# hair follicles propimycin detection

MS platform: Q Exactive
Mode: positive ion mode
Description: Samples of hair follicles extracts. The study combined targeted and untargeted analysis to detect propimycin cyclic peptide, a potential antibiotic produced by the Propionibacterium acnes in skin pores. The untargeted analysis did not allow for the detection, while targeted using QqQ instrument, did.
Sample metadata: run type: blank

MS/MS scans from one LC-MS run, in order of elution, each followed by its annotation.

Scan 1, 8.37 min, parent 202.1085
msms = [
    (93.0446, 5, "C5H5N2+ (C5H7N3 lost)"),
    (120.0556, 16, "C6H6N3+ (C4H6N2 lost)"),
    (134.0709, 5, "C7H8N3+ (C3H4N2 lost)"),
    (161.0822, 100, "C8H9N4+ (C2H3N lost)"),
    (162.0865, 9),
    (179.0927, 20),
    (202.1085, 24, "C10H12N5+ precursor")
]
The ion is C10H12N5+.

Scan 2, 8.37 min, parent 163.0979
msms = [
    (81.0449, 49, "C4H5N2+ (C4H6N2 lost)"),
    (82.0527, 47),
    (83.0606, 15, "C4H7N2+ (C4H4N2 lost)"),
    (95.0604, 12, "C5H7N2+ (C3H4N2 lost)"),
    (97.0761, 9, "C5H9N2+ (C3H2N2 lost)"),
    (98.0713, 8, "C4H8N3+ (C4H3N lost)"),
    (107.0604, 7, "C6H7N2+ (C2H4N2 lost)"),
    (120.0558, 5, "C6H6N3+ (C2H5N lost)"),
    (121.0634, 10),
    (121.0760, 7, "C7H9N2+ (CH2N2 lost)"),
    (122.0713, 100, "C6H8N3+ (C2H3N lost)"),
    (123.0665, 10, "C5H7N4+ (C3H4 lost)"),
    (123.0790, 47),
    (124.0875, 20, "C6H10N3+ (C2HN lost)"),
    (136.0869, 21, "C7H10N3+ (HCN lost)"),
    (140.0818, 30),
    (148.0869, 11),
    (163.0979, 90, "C8H11N4+ precursor")
]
The ion is C8H11N4+.

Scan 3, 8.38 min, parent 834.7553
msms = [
    (81.0700, 65, "C6H9+"),
    (83.0856, 39, "C6H11+"),
    (95.0855, 65, "C7H11+"),
    (97.1013, 30, "C7H13+"),
    (109.1012, 37, "C8H13+"),
    (111.0805, 19, "C7H11O+"),
    (121.1012, 39, "C9H13+"),
    (123.1169, 24, "C9H15+"),
    (135.1169, 36, "C10H15+"),
    (535.4730, 46, "C34H63O4+"),
    (536.4735, 19),
    (537.4873, 29, "C34H65O4+"),
    (547.4717, 22, "C35H63O4+"),
    (549.4875, 36, "C35H65O4+"),
    (561.4876, 28, "C36H65O4+"),
    (563.5027, 100, "C36H67O4+"),
    (564.5070, 39),
    (575.5037, 22, "C37H67O4+")
]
Level 3: TG 49:2 | C52H96O6 | [M+NH4]+.

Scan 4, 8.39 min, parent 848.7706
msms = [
    (81.0700, 70, "C6H9+"),
    (83.0856, 55, "C6H11+"),
    (85.1012, 25, "C6H13+"),
    (95.0855, 85, "C7H11+"),
    (97.1012, 42, "C7H13+"),
    (109.1012, 46, "C8H13+"),
    (111.0804, 19, "C7H11O+"),
    (121.1011, 49, "C9H13+"),
    (123.1166, 24, "C9H15+"),
    (135.1168, 37, "C10H15+"),
    (313.2724, 23, "C19H37O3+"),
    (549.4881, 100, "C35H65O4+"),
    (550.4904, 48),
    (575.5032, 62, "C37H67O4+"),
    (576.5071, 35),
    (577.5187, 87, "C37H69O4+"),
    (578.5210, 47),
    (603.5359, 23, "C39H71O4+")
]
triacylglycerol; TG 50:2; C53H98O6; [M+NH4]+. Only the total of carbons and double bonds is known.

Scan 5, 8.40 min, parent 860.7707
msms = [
    (81.0700, 87, "C6H9+"),
    (83.0857, 56, "C6H11+"),
    (93.0701, 30, "C7H9+"),
    (95.0855, 89, "C7H11+"),
    (97.1012, 54, "C7H13+"),
    (109.1010, 39, "C8H13+"),
    (111.0805, 28, "C7H11O+"),
    (121.1012, 71, "C9H13+"),
    (135.1186, 41),
    (184.0737, 26),
    (339.2890, 28, "C21H39O3+"),
    (561.4871, 96, "C36H65O4+"),
    (562.4922, 39),
    (563.5021, 56, "C36H67O4+"),
    (575.5029, 64, "C37H67O4+"),
    (576.5092, 31),
    (589.5179, 100, "C38H69O4+"),
    (590.5240, 47)
]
The ion is C54H102NO6+.

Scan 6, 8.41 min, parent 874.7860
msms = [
    (81.0700, 56, "C6H9+"),
    (83.0857, 46, "C6H11+"),
    (86.0973, 24),
    (93.0706, 22, "C7H9+"),
    (95.0857, 66, "C7H11+"),
    (97.1021, 34, "C7H13+"),
    (109.1014, 30, "C8H13+"),
    (121.1012, 33, "C9H13+"),
    (135.1186, 22),
    (146.9819, 35),
    (575.5028, 100, "C37H67O4+"),
    (576.5065, 48),
    (577.5153, 42, "C37H69O4+"),
    (578.5345, 18),
    (601.5168, 37, "C39H69O4+"),
    (603.5331, 48, "C39H71O4+"),
    (604.5505, 24, "C35H74NO6+"),
    (817.6047, 54)
]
The ion is C55H104NO6+. Likely class: Glycerolipids.

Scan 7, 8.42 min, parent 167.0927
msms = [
    (109.0761, 5, "C6H9N2+ (CH2N2O lost)"),
    (124.0870, 13, "C6H10N3+ (HNCO lost)"),
    (125.0822, 100, "C5H9N4+ (C2H2O lost)"),
    (126.0856, 6),
    (167.0924, 12, "C7H11N4O+ precursor")
]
C7H11N4O+; most likely C7H10N4O as [M+H]+. No structure assigned.
Structure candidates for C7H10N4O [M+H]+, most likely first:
  CC(=O)Nc1nc(C)nc(C)n1 (in silico) (0.06)
  CC(=O)Nc1nnc(C)c(C)n1 (in silico) (0.05)
  N-[6-(methylamino)pyrimidin-4-yl]acetamide, CNc1cc(NC(C)=O)ncn1 (0.04)
  something else (0.85)

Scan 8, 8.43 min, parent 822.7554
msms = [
    (81.0701, 50, "C6H9+"),
    (83.0856, 36, "C6H11+"),
    (85.1013, 28, "C6H13+"),
    (95.0855, 63, "C7H11+"),
    (97.1012, 25, "C7H13+"),
    (109.1012, 39, "C8H13+"),
    (121.1011, 24, "C9H13+"),
    (123.1168, 17, "C9H15+"),
    (135.1168, 17, "C10H15+"),
    (239.2370, 16, "C16H31O+"),
    (313.2728, 25, "C19H37O3+"),
    (523.4728, 26, "C33H63O4+"),
    (549.4873, 100, "C35H65O4+"),
    (550.4911, 40),
    (551.5026, 100, "C35H67O4+"),
    (552.5073, 41),
    (563.5042, 18, "C36H67O4+"),
    (577.5182, 23, "C37H69O4+")
]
[M+NH4]+ of TG 48:1, C51H96O6 (rule-based lipid annotation). Only the total of carbons and double bonds is known.

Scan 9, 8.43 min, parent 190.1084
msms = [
    (80.0497, 15, "C5H6N+ (C4H6N4 lost)"),
    (107.0604, 8, "C6H7N2+ (C3H5N3 lost)"),
    (108.0556, 14, "C5H6N3+ (C4H6N2 lost)"),
    (109.0760, 6, "C6H9N2+ (C3H3N3 lost)"),
    (110.0714, 10, "C5H8N3+ (C4H4N2 lost)"),
    (122.0713, 10, "C6H8N3+ (C3H4N2 lost)"),
    (124.0869, 14, "C6H10N3+ (C3H2N2 lost)"),
    (134.0711, 4, "C7H8N3+ (C2H4N2 lost)"),
    (148.0742, 4),
    (148.0869, 14, "C8H10N3+ (CH2N2 lost)"),
    (149.0822, 100, "C7H9N4+ (C2H3N lost)"),
    (150.0886, 7),
    (150.1027, 6, "C8H12N3+ (CN2 lost)"),
    (151.0980, 7, "C7H11N4+ (C2HN lost)"),
    (163.0979, 5, "C8H11N4+ (HCN lost)"),
    (173.0821, 8, "C9H9N4+ (NH3 lost)"),
    (175.0981, 5),
    (190.1085, 24, "C9H12N5+ precursor")
]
The ion is C9H12N5+.

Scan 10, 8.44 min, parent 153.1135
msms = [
    (83.0605, 11, "C4H7N2+ (C3H6N2 lost)"),
    (85.0761, 7, "C4H9N2+ (C3H4N2 lost)"),
    (95.0604, 10, "C5H7N2+ (C2H6N2 lost)"),
    (97.0761, 6, "C5H9N2+ (C2H4N2 lost)"),
    (109.0761, 4, "C6H9N2+ (CH4N2 lost)"),
    (110.0713, 42, "C5H8N3+ (C2H5N lost)"),
    (111.0792, 100),
    (111.0908, 15, "C6H11N2+ (CH2N2 lost)"),
    (112.0873, 47, "C5H10N3+ (C2H3N lost)"),
    (113.0709, 4),
    (124.0869, 21, "C6H10N3+ (CH3N lost)"),
    (136.0869, 16, "C7H10N3+ (NH3 lost)"),
    (153.1133, 28, "C7H13N4+ precursor")
]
Best ion formula, uncertain: C7H13N4+.

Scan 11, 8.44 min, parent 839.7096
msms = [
    (81.0664, 2),
    (81.0707, 8, "C6H9+"),
    (83.0864, 6, "C6H11+"),
    (85.1020, 4, "C6H13+"),
    (95.0855, 13, "C7H11+"),
    (97.1018, 2, "C7H13+"),
    (107.0863, 2, "C8H11+"),
    (109.1011, 7, "C8H13+"),
    (121.1024, 5, "C9H13+"),
    (135.1185, 5),
    (537.4908, 2, "C34H65O4+"),
    (557.4583, 2),
    (563.5123, 4, "C38H68NaO+"),
    (569.4680, 2),
    (585.4969, 6),
    (597.4881, 2, "C37H66NaO4+"),
    (773.6819, 2),
    (839.7099, 100, "C52H96NaO6+ precursor")
]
Best ion formula, uncertain: C52H96NaO6+.

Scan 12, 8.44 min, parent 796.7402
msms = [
    (81.0701, 43, "C6H9+"),
    (83.0864, 16, "C6H11+"),
    (85.1013, 21, "C6H13+"),
    (95.0855, 58, "C7H11+"),
    (97.1013, 17, "C7H13+"),
    (109.1011, 39, "C8H13+"),
    (123.1168, 19, "C9H15+"),
    (495.4485, 10),
    (496.4509, 8),
    (509.4556, 35, "C32H61O4+"),
    (510.4589, 19),
    (523.4714, 100, "C33H63O4+"),
    (524.4758, 43),
    (537.4880, 67, "C34H65O4+"),
    (538.4916, 27),
    (551.5040, 46, "C35H67O4+"),
    (552.5054, 20),
    (565.5291, 14)
]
triacylglycerol; TG 46:0; C49H94O6; [M+NH4]+.

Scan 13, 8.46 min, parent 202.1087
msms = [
    (93.0447, 5, "C5H5N2+ (C5H7N3 lost)"),
    (120.0556, 17, "C6H6N3+ (C4H6N2 lost)"),
    (121.0643, 5),
    (134.0712, 6, "C7H8N3+ (C3H4N2 lost)"),
    (161.0822, 100, "C8H9N4+ (C2H3N lost)"),
    (162.0880, 9),
    (179.0927, 19),
    (202.1087, 23, "C10H12N5+ precursor")
]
The ion is C10H12N5+.

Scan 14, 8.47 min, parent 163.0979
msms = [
    (81.0449, 51, "C4H5N2+ (C4H6N2 lost)"),
    (82.0527, 49),
    (83.0604, 16, "C4H7N2+ (C4H4N2 lost)"),
    (95.0603, 12, "C5H7N2+ (C3H4N2 lost)"),
    (97.0761, 9, "C5H9N2+ (C3H2N2 lost)"),
    (98.0713, 9, "C4H8N3+ (C4H3N lost)"),
    (107.0603, 5, "C6H7N2+ (C2H4N2 lost)"),
    (120.0555, 5, "C6H6N3+ (C2H5N lost)"),
    (121.0634, 10),
    (121.0761, 5, "C7H9N2+ (CH2N2 lost)"),
    (122.0713, 100, "C6H8N3+ (C2H3N lost)"),
    (123.0666, 10, "C5H7N4+ (C3H4 lost)"),
    (123.0790, 52),
    (124.0875, 17, "C6H10N3+ (C2HN lost)"),
    (136.0869, 25, "C7H10N3+ (HCN lost)"),
    (140.0818, 33),
    (148.0868, 7),
    (163.0978, 95, "C8H11N4+ precursor")
]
The ion is C8H11N4+.

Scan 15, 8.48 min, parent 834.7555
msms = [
    (81.0701, 63, "C6H9+"),
    (83.0857, 45, "C6H11+"),
    (85.1013, 21, "C6H13+"),
    (95.0856, 78, "C7H11+"),
    (97.1012, 37, "C7H13+"),
    (109.1012, 41, "C8H13+"),
    (111.0806, 21, "C7H11O+"),
    (121.1011, 50, "C9H13+"),
    (123.1168, 30, "C9H15+"),
    (135.1168, 37, "C10H15+"),
    (535.4716, 40, "C34H63O4+"),
    (536.4756, 22),
    (537.4872, 29, "C34H65O4+"),
    (549.4871, 42, "C35H65O4+"),
    (561.4869, 32, "C36H65O4+"),
    (563.5028, 100, "C36H67O4+"),
    (564.5062, 48),
    (575.5031, 27, "C37H67O4+")
]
[M+NH4]+ of TG 49:2, C52H96O6 (rule-based lipid annotation). Sum composition; the individual chains are not resolved.

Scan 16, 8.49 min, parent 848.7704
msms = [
    (81.0709, 78, "C6H9+"),
    (83.0866, 58, "C6H11+"),
    (85.1014, 25, "C6H13+"),
    (93.0710, 22, "C7H9+"),
    (95.0866, 87, "C7H11+"),
    (97.1012, 55, "C7H13+"),
    (109.1026, 49, "C8H13+"),
    (111.0806, 20, "C7H11O+"),
    (121.1028, 47),
    (123.1170, 30, "C9H15+"),
    (135.1186, 40),
    (549.4879, 100, "C35H65O4+"),
    (550.4908, 43),
    (575.5028, 61, "C37H67O4+"),
    (576.5071, 38),
    (577.5191, 91, "C37H69O4+"),
    (578.5214, 42),
    (603.5345, 21, "C39H71O4+")
]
Level 3: TG 50:2 | C53H98O6 | [M+NH4]+. Only the total of carbons and double bonds is known.

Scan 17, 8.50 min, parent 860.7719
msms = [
    (81.0700, 76, "C6H9+"),
    (83.0856, 55, "C6H11+"),
    (93.0699, 25, "C7H9+"),
    (95.0855, 100, "C7H11+"),
    (97.1012, 45, "C7H13+"),
    (109.1012, 45, "C8H13+"),
    (121.1011, 59, "C9H13+"),
    (123.1166, 29, "C9H15+"),
    (135.1167, 56, "C10H15+"),
    (149.1325, 22, "C11H17+"),
    (339.2904, 21, "C21H39O3+"),
    (561.4884, 56, "C36H65O4+"),
    (562.4910, 32),
    (563.5045, 35, "C36H67O4+"),
    (575.5034, 58, "C37H67O4+"),
    (576.5090, 27),
    (589.5179, 73, "C38H69O4+"),
    (590.5220, 29)
]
[M+NH4]+ of TG 51:3, C54H98O6 (rule-based lipid annotation). Only the total of carbons and double bonds is known.

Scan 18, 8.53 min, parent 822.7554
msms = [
    (81.0700, 54, "C6H9+"),
    (83.0856, 35, "C6H11+"),
    (85.1013, 33, "C6H13+"),
    (95.0855, 73, "C7H11+"),
    (97.1012, 28, "C7H13+"),
    (109.1012, 44, "C8H13+"),
    (121.1012, 28, "C9H13+"),
    (123.1168, 28, "C9H15+"),
    (135.1167, 21, "C10H15+"),
    (313.2728, 24, "C19H37O3+"),
    (523.4722, 30, "C33H63O4+"),
    (524.4770, 16),
    (549.4875, 100, "C35H65O4+"),
    (550.4915, 41),
    (551.5029, 93, "C35H67O4+"),
    (552.5062, 43),
    (563.5045, 16, "C36H67O4+"),
    (577.5190, 20, "C37H69O4+")
]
Lipid: TG 48:1 (C51H96O6, [M+NH4]+). Sum composition; the individual chains are not resolved.

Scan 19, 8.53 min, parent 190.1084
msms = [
    (80.0497, 14, "C5H6N+ (C4H6N4 lost)"),
    (81.0449, 4, "C4H5N2+ (C5H7N3 lost)"),
    (107.0604, 7, "C6H7N2+ (C3H5N3 lost)"),
    (108.0558, 14, "C5H6N3+ (C4H6N2 lost)"),
    (109.0762, 5, "C6H9N2+ (C3H3N3 lost)"),
    (110.0714, 8, "C5H8N3+ (C4H4N2 lost)"),
    (111.0793, 4),
    (122.0713, 7, "C6H8N3+ (C3H4N2 lost)"),
    (124.0870, 16, "C6H10N3+ (C3H2N2 lost)"),
    (148.0744, 6),
    (148.0870, 14, "C8H10N3+ (CH2N2 lost)"),
    (149.0822, 100, "C7H9N4+ (C2H3N lost)"),
    (150.0883, 6),
    (150.1026, 6, "C8H12N3+ (CN2 lost)"),
    (151.0976, 5, "C7H11N4+ (C2HN lost)"),
    (173.0822, 8, "C9H9N4+ (NH3 lost)"),
    (190.1082, 17, "C9H12N5+ precursor")
]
The ion is C9H12N5+.

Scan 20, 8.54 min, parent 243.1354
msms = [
    (90.9774, 6),
    (107.9667, 32),
    (110.0717, 7, "C5H8N3+ (C7H7N3 lost)"),
    (120.0558, 20, "C6H6N3+ (C6H9N3 lost)"),
    (122.0724, 10, "C6H8N3+ (C6H7N3 lost)"),
    (124.0880, 5, "C6H10N3+ (C6H5N3 lost)"),
    (134.0717, 7, "C7H8N3+ (C5H7N3 lost)"),
    (136.0881, 5, "C7H10N3+ (C5H5N3 lost)"),
    (161.0822, 84, "C8H9N4+ (C4H6N2 lost)"),
    (162.0898, 4),
    (163.0991, 6, "C8H11N4+ (C4H4N2 lost)"),
    (175.0992, 5, "C9H11N4+ (C3H4N2 lost)"),
    (179.0926, 28),
    (202.1085, 100, "C10H12N5+ (C2H3N lost)"),
    (203.1138, 16),
    (220.1192, 70),
    (221.1254, 10),
    (243.1357, 41, "C12H15N6+ precursor")
]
The ion is C12H15N6+. This ion alone may not settle the call.

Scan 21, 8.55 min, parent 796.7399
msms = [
    (81.0700, 61, "C6H9+"),
    (83.0857, 33, "C6H11+"),
    (85.1012, 32, "C6H13+"),
    (95.0855, 96, "C7H11+"),
    (97.1014, 29, "C7H13+"),
    (109.1012, 56, "C8H13+"),
    (111.1178, 13, "C8H15+"),
    (123.1182, 30, "C9H15+"),
    (495.4484, 12),
    (509.4546, 30, "C32H61O4+"),
    (510.4710, 19),
    (523.4716, 100, "C33H63O4+"),
    (524.4757, 48),
    (537.4875, 68, "C34H65O4+"),
    (538.4940, 35),
    (551.5030, 49, "C35H67O4+"),
    (552.5057, 21),
    (565.5307, 15)
]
Lipid: TG 46:0 (C49H94O6, [M+NH4]+). Sum composition; the individual chains are not resolved.

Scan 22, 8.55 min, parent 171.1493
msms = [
    (83.0604, 7, "C4H7N2+ (C5H12O lost)"),
    (83.0857, 11, "C6H11+ (C3H8N2O lost)"),
    (85.0769, 5, "C4H9N2+ (C5H10O lost)"),
    (89.0710, 64, "C3H9N2O+ (C6H10 lost)"),
    (91.0291, 15),
    (98.0716, 9),
    (101.0717, 5, "C4H9N2O+ (C5H10 lost)"),
    (111.0929, 6, "C6H11N2+ (C3H8O lost)"),
    (112.0768, 5, "C6H10NO+ (C3H9N lost)"),
    (113.1072, 11, "C6H13N2+ (C3H6O lost)"),
    (124.0869, 7),
    (126.1025, 15),
    (129.9891, 4),
    (132.0557, 22),
    (146.0731, 5),
    (150.0679, 4),
    (154.1338, 7),
    (171.1491, 100, "C9H19N2O+ precursor")
]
C9H19N2O+; most likely C9H18N2O as [M+H]+. No structure assigned.
Structure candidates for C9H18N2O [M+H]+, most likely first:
  3-Cyclohexyl-1,1-dimethylurea, CN(C)C(=O)NC1CCCCC1 (0.14)
  something else (0.86)

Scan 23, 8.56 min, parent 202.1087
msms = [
    (93.0448, 5, "C5H5N2+ (C5H7N3 lost)"),
    (120.0557, 18, "C6H6N3+ (C4H6N2 lost)"),
    (134.0712, 5, "C7H8N3+ (C3H4N2 lost)"),
    (161.0822, 100, "C8H9N4+ (C2H3N lost)"),
    (162.0874, 9),
    (179.0928, 17),
    (202.1086, 22, "C10H12N5+ precursor")
]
The ion is C10H12N5+.

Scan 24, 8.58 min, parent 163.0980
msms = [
    (81.0449, 47, "C4H5N2+ (C4H6N2 lost)"),
    (82.0527, 47),
    (83.0605, 13, "C4H7N2+ (C4H4N2 lost)"),
    (95.0604, 11, "C5H7N2+ (C3H4N2 lost)"),
    (97.0761, 8, "C5H9N2+ (C3H2N2 lost)"),
    (98.0713, 8, "C4H8N3+ (C4H3N lost)"),
    (121.0634, 11),
    (121.0760, 5, "C7H9N2+ (CH2N2 lost)"),
    (122.0713, 100, "C6H8N3+ (C2H3N lost)"),
    (123.0665, 8, "C5H7N4+ (C3H4 lost)"),
    (123.0790, 47),
    (124.0877, 13, "C6H10N3+ (C2HN lost)"),
    (136.0869, 27, "C7H10N3+ (HCN lost)"),
    (140.0818, 31),
    (148.0867, 5),
    (163.0979, 91, "C8H11N4+ precursor")
]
The ion is C8H11N4+.

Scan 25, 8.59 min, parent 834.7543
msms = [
    (81.0700, 68, "C6H9+"),
    (83.0857, 45, "C6H11+"),
    (85.1013, 23, "C6H13+"),
    (95.0855, 74, "C7H11+"),
    (97.1012, 36, "C7H13+"),
    (109.1012, 42, "C8H13+"),
    (111.0804, 23, "C7H11O+"),
    (121.1012, 49, "C9H13+"),
    (123.1169, 23, "C9H15+"),
    (135.1169, 37, "C10H15+"),
    (535.4716, 42, "C34H63O4+"),
    (537.4866, 29, "C34H65O4+"),
    (547.4722, 22, "C35H63O4+"),
    (549.4868, 39, "C35H65O4+"),
    (561.4887, 27, "C36H65O4+"),
    (563.5034, 100, "C36H67O4+"),
    (564.5068, 41),
    (575.5037, 23, "C37H67O4+")
]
[M+NH4]+ of TG 49:2, C52H96O6 (rule-based lipid annotation).

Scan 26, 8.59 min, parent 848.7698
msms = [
    (81.0700, 56, "C6H9+"),
    (83.0857, 44, "C6H11+"),
    (85.1014, 21, "C6H13+"),
    (93.0700, 20, "C7H9+"),
    (95.0856, 80, "C7H11+"),
    (97.1012, 40, "C7H13+"),
    (109.1012, 37, "C8H13+"),
    (121.1012, 43, "C9H13+"),
    (123.1169, 21, "C9H15+"),
    (135.1167, 31, "C10H15+"),
    (313.2736, 17, "C19H37O3+"),
    (549.4877, 100, "C35H65O4+"),
    (550.4917, 46),
    (575.5036, 57, "C37H67O4+"),
    (576.5074, 28),
    (577.5193, 86, "C37H69O4+"),
    (578.5224, 41),
    (603.5352, 18, "C39H71O4+")
]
[M+NH4]+ of TG 50:2, C53H98O6 (rule-based lipid annotation). Only the total of carbons and double bonds is known.

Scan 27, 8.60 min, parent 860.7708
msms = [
    (81.0700, 76, "C6H9+"),
    (83.0856, 44, "C6H11+"),
    (93.0699, 24, "C7H9+"),
    (95.0856, 77, "C7H11+"),
    (97.1012, 42, "C7H13+"),
    (109.1012, 40, "C8H13+"),
    (121.1011, 63, "C9H13+"),
    (123.1169, 25, "C9H15+"),
    (135.1167, 54, "C10H15+"),
    (339.2898, 31, "C21H39O3+"),
    (561.4879, 87, "C36H65O4+"),
    (562.4905, 39),
    (563.5018, 58, "C36H67O4+"),
    (575.5035, 69, "C37H67O4+"),
    (576.5051, 29),
    (589.5189, 100, "C38H69O4+"),
    (590.5221, 49),
    (603.5340, 28, "C39H71O4+")
]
Lipid: TG 51:3 (C54H98O6, [M+NH4]+). Only the total of carbons and double bonds is known.

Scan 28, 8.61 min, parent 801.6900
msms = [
    (81.0708, 11, "C6H9+"),
    (83.0861, 5, "C6H11+"),
    (85.1018, 3, "C6H13+"),
    (95.0855, 17, "C7H11+"),
    (97.1021, 9, "C7H13+"),
    (109.1024, 10, "C8H13+"),
    (111.1181, 3, "C8H15+"),
    (121.1019, 4, "C9H13+"),
    (123.1178, 4, "C9H15+"),
    (161.1362, 3),
    (184.0733, 57, "C5H15NO4P+"),
    (293.6888, 3),
    (351.0227, 3),
    (447.3503, 3),
    (523.4778, 4),
    (545.4630, 5),
    (726.6188, 3, "C43H85NO5P+ (C3H9NO lost)"),
    (801.6929, 100, "C46H94N2O6P+ precursor")
]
Lipid: SM 41:1;O2 (C46H93N2O6P, [M+H]+). Only the total of carbons and double bonds is known.

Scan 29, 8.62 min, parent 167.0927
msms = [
    (124.0870, 14, "C6H10N3+ (HNCO lost)"),
    (125.0822, 100, "C5H9N4+ (C2H2O lost)"),
    (126.0856, 6),
    (167.0924, 13, "C7H11N4O+ precursor")
]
C7H11N4O+; most likely C7H10N4O as [M+H]+. No structure assigned.
Structure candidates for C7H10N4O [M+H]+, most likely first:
  CC(=O)Nc1nc(C)nc(C)n1 (in silico) (0.06)
  CC(=O)Nc1nnc(C)c(C)n1 (in silico) (0.05)
  N-[6-(methylamino)pyrimidin-4-yl]acetamide, CNc1cc(NC(C)=O)ncn1 (0.04)
  something else (0.85)
